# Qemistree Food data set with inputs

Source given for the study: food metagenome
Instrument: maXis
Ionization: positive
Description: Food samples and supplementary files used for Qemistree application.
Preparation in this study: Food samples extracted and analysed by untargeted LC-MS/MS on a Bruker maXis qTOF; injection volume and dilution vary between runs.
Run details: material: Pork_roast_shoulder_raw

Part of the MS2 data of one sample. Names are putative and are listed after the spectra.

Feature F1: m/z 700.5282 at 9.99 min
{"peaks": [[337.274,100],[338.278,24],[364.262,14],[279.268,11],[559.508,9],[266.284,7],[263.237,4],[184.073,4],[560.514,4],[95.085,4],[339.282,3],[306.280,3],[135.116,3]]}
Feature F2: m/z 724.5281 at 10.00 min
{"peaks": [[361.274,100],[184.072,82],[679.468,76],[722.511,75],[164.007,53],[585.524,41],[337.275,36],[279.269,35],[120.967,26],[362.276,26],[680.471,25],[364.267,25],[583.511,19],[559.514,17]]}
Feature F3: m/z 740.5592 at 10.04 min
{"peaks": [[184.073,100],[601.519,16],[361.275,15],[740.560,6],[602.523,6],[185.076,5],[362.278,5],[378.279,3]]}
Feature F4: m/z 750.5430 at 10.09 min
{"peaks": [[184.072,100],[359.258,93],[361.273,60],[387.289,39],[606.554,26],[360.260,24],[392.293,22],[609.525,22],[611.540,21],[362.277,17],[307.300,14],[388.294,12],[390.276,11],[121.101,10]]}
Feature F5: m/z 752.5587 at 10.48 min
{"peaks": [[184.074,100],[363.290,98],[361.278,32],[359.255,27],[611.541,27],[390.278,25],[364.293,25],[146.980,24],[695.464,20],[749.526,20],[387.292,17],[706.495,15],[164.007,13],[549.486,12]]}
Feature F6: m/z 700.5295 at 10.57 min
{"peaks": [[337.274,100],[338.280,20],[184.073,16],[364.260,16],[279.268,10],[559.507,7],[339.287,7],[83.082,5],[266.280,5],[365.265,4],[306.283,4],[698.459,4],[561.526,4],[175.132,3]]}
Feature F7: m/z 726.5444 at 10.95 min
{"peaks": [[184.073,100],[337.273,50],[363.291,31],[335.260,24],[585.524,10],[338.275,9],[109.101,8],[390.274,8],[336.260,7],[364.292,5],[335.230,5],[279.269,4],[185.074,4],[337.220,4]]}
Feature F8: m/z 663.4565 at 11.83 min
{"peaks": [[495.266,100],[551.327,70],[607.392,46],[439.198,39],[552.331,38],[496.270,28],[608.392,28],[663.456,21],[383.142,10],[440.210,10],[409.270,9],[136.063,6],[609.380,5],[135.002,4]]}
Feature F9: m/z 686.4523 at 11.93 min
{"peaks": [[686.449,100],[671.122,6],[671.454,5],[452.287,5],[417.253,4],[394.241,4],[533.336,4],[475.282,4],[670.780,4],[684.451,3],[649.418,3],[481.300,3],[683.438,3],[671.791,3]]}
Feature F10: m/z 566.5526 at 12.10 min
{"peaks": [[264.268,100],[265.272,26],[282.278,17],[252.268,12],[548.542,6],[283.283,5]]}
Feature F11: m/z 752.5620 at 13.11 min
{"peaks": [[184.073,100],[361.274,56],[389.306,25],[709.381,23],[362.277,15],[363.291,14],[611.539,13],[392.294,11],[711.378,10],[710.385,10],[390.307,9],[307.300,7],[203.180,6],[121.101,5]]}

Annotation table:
F1 (700.5282): Likely formula C39H74NO7P ([M+H]+, ion C39H75NO7P+). Class: Glycerophospholipids. (p = 1.00).
Fragment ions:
263.237 = C18H31O+
266.284 = C18H36N+
279.268 = C19H35O+
337.274 = C21H37O3+
559.508 = C37H67O3+
F2 (724.5281): Ion formula C41H75NO7P+; adduct and structure open. Class: Glycerophospholipids. (p = 0.92).
Fragment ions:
184.072 = C5H15NO4P+
279.269 = C19H35O+
361.274 = C23H37O3+
583.511 = C39H67O3+
585.524 = C39H69O3+
679.468 = C39H68O7P+
F3 (740.5592): ether phosphatidylcholine; PC O-34:4; C42H78NO7P; [M+H]+.
Fragment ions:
184.073 = C5H15NO4P+
361.275 = C23H37O3+
601.519 = C39H69O4+
740.560 = precursor
F4 (750.5430): Ion formula C43H77NO7P+; adduct and structure open. Class: Glycerophospholipids.
Fragment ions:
121.101 = C9H13+
184.072 = C5H15NO4P+
307.300 = C21H39O+
359.258 = C23H35O3+
361.273 = C23H37O3+
387.289 = C25H39O3+
609.525 = C41H69O3+
611.540 = C41H71O3+
F5 (752.5587): Ion formula C43H79NO7P+; adduct and structure open. Class: Glycerophospholipids.
Fragment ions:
184.074 = C5H15NO4P+
359.255 = C23H35O3+
363.290 = C23H39O3+
549.486 = C35H65O4+
611.541 = C41H71O3+
706.495 = C41H71O7P+•
F6 (700.5295): Ion formula C39H75NO7P+; adduct and structure open. Class: Glycerophospholipids. (p = 1.00).
Fragment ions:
184.073 = C5H15NO4P+
279.268 = C19H35O+
337.274 = C21H37O3+
339.287 = C21H39O3+
559.507 = C37H67O3+
F7 (726.5444): Ion formula C41H77NO7P+; adduct and structure open. Class: Glycerophospholipids. (p = 0.95).
Fragment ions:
109.101 = C8H13+
184.073 = C5H15NO4P+
279.269 = C19H35O+
335.260 = C24H33N+•
337.273 = C21H37O3+
390.274 = C20H41NO4P+
585.524 = C39H69O3+
F8 (663.4565): [M+H]+, C42H63O4P, CC(C)(C)c1ccc(OP(=O)(Oc2ccc(C(C)(C)C)cc2C(C)(C)C)Oc2ccc(C(C)(C)C)cc2C(C)(C)C)c(C(C)(C)C)c1, Tris(2,4-di-tert-butylphenyl)phosphate [level 2].
Fragment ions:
383.142 = C22H24O4P+
495.266 = C30H40O4P+
551.327 = C34H48O4P+
552.331 = C34H49O4P+•
607.392 = C38H56O4P+
663.456 = precursor
F9 (686.4523): Unknown.
F10 (566.5526): Level 3: Cer 18:1;O2/18:0 | C36H71NO3 | [M+H]+. Double-bond positions are not determined.
Fragment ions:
252.268 = C17H34N+
264.268 = C18H34N+
282.278 = C18H36NO+
548.542 = C36H70NO2+
F11 (752.5620): Ion formula C43H79NO7P+; adduct and structure open. Class: Glycerophospholipids. (p = 0.99).
Fragment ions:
121.101 = C9H13+
184.073 = C5H15NO4P+
203.180 = C15H23+
307.300 = C21H39O+
361.274 = C23H37O3+
611.539 = C41H71O3+
